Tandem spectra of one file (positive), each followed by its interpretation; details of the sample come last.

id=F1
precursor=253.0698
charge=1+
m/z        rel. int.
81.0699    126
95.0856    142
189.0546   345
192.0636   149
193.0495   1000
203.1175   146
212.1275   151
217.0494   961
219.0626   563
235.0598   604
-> The ion is C12H13O6+. Another ion of the same compound would help confirm this. Estimated probability 0.95. Observed at 137 s.
Peak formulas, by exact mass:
235.0598 C12H11O5+
217.0494 C12H9O4+
193.0495 C10H9O4+
189.0546 C11H9O3+
81.0699 C6H9+

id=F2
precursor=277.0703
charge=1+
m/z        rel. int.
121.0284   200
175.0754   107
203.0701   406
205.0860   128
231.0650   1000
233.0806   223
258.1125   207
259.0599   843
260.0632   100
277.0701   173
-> Likely formula C14H12O6 ([M+H]+, ion C14H13O6+). Estimated probability 0.94. Observed at 139 s.
Peak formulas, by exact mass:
277.0701 C14H13O6+ (precursor)
259.0599 C14H11O5+
233.0806 C13H13O4+
231.0650 C13H11O4+
205.0860 C12H13O3+
203.0701 C12H11O3+
175.0754 C11H11O2+
121.0284 C7H5O2+

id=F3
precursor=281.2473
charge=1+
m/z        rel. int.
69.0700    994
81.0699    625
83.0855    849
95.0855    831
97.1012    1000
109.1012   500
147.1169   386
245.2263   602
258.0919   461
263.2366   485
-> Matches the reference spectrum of FA 18:2: C18H32O2, ion [M+H]+. Double-bond position and branching are not determined. Observed at 143 s.
Peak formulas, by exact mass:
263.2366 C18H31O+
245.2263 C18H29+
147.1169 C11H15+
109.1012 C8H13+
97.1012 C7H13+
95.0855 C7H11+
83.0855 C6H11+
81.0699 C6H9+
69.0700 C5H9+

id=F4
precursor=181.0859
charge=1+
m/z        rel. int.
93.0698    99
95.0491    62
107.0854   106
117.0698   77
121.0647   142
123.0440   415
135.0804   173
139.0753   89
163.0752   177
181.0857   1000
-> The ion is C10H13O3+. Estimated probability 1.00. Observed at 145 s.
Peak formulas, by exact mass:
181.0857 C10H13O3+ (precursor)
163.0752 C10H11O2+
139.0753 C8H11O2+
135.0804 C9H11O+
123.0440 C7H7O2+
121.0647 C8H9O+
117.0698 C9H9+
107.0854 C8H11+
95.0491 C6H7O+
93.0698 C7H9+

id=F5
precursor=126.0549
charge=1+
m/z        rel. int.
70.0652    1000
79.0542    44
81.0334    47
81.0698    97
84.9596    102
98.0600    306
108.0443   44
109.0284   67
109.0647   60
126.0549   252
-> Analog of 4-Methylcatechol (Cc1ccc(O)c(O)c1); mass difference +0.9952, +N -CH. That gives C6H7NO2 ([M+H]+). The link is tentative. Observed at 146 s.
Peak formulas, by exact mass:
126.0549 C6H8NO2+ (precursor)
108.0443 C6H6NO+
98.0600 C5H8NO+
70.0652 C4H8N+

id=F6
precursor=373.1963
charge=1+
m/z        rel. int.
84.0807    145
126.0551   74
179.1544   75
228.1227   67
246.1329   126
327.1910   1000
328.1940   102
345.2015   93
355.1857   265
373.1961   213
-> Likely formula C17H28N2O7 ([M+H]+, ion C17H29N2O7+). Estimated probability 0.94. Observed at 146 s.
Peak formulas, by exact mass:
373.1961 C17H29N2O7+ (precursor)
355.1857 C17H27N2O6+
345.2015 C16H29N2O6+
327.1910 C16H27N2O5+
246.1329 C11H20NO5+
228.1227 C11H18NO4+
179.1544 C11H19N2+
126.0551 C6H8NO2+
84.0807 C5H10N+

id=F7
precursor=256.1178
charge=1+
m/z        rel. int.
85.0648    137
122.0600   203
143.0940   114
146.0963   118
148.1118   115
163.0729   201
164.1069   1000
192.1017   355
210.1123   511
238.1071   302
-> Likely formula C12H17NO5 ([M+H]+, ion C12H18NO5+). Estimated probability 0.93. Observed at 147 s.
Peak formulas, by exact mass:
238.1071 C12H16NO4+
210.1123 C11H16NO3+
192.1017 C11H14NO2+
164.1069 C10H14NO+
148.1118 C10H14N+
146.0963 C10H12N+
122.0600 C7H8NO+
85.0648 C5H9O+

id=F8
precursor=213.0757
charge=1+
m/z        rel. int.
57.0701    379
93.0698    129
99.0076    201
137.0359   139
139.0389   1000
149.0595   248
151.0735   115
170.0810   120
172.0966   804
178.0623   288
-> The ion is C10H13O5+. Estimated probability 1.00. Observed at 150 s.
Peak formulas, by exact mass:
178.0623 C10H10O3+•
149.0595 C9H9O2+
139.0389 C7H7O3+
99.0076 C4H3O3+
93.0698 C7H9+
57.0701 C4H9+

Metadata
Species: Alternaria
Mass spectrometer: Q Exactive
Sample: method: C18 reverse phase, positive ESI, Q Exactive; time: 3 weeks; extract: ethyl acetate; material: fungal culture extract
Title: Chemical and Genetic Fungal Diversity
